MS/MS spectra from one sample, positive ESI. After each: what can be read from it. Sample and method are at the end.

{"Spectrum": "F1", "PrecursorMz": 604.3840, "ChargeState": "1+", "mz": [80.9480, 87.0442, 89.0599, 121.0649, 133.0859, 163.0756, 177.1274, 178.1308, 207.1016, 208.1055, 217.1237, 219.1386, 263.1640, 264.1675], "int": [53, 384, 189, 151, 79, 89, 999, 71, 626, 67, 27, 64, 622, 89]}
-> Cc1cc(CCC(=O)OCCOCCOCCOC(=O)CCc2cc(C)c(O)c(C(C)(C)C)c2)cc(C(C)(C)C)c1O or a close isomer (C34H50O8, [M+NH4]+). tR 5.9 min.
Structure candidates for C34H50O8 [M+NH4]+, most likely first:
Cc1cc(CCC(=O)OCCOCCOCCOC(=O)CCc2cc(C)c(O)c(C(C)(C)C)c2)cc(C(C)(C)C)c1O, p=42%
not listed, p=58%
Fragment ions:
263.1640: C16H23O3+
219.1386: C14H19O2+
207.1016: C12H15O3+
177.1274: C12H17O+
163.0756: C10H11O2+
121.0649: C8H9O+
87.0442: C4H7O2+

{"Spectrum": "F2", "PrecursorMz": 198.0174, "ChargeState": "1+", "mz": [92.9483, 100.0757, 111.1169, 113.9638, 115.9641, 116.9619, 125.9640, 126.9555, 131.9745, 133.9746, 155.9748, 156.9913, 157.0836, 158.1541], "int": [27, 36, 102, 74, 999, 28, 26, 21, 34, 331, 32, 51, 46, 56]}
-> Not annotated. tR 6.0 min.

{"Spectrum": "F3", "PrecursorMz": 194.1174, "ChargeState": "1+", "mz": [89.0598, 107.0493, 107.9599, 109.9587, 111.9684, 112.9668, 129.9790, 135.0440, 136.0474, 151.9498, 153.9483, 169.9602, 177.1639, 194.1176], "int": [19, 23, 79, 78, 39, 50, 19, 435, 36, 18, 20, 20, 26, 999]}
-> Ion formula C11H16NO2+; adduct and structure open. tR 6.0 min.
Fragment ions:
194.1176: C11H16NO2+ (precursor)
135.0440: C8H7O2+
107.0493: C7H7O+

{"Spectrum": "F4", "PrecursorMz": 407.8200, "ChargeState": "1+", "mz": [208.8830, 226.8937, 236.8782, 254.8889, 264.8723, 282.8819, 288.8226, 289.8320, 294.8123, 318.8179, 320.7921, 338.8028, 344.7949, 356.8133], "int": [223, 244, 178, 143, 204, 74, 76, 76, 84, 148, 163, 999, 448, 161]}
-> Unknown. tR 6.1 min.

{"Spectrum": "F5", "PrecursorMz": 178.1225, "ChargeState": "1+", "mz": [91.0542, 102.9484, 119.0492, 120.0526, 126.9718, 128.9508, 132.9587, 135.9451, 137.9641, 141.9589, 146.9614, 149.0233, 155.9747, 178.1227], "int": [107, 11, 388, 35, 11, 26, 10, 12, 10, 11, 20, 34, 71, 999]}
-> Ion formula C11H16NO+; adduct and structure open. tR 6.2 min.
Fragment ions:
178.1227: C11H16NO+ (precursor)
119.0492: C8H7O+
91.0542: C7H7+

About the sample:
Mass spectrometer: Q Exactive
Study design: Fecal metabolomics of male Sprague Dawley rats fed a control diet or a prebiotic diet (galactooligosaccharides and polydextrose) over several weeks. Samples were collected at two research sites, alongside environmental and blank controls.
Run type: blank
Dataset: ONR RatStudy
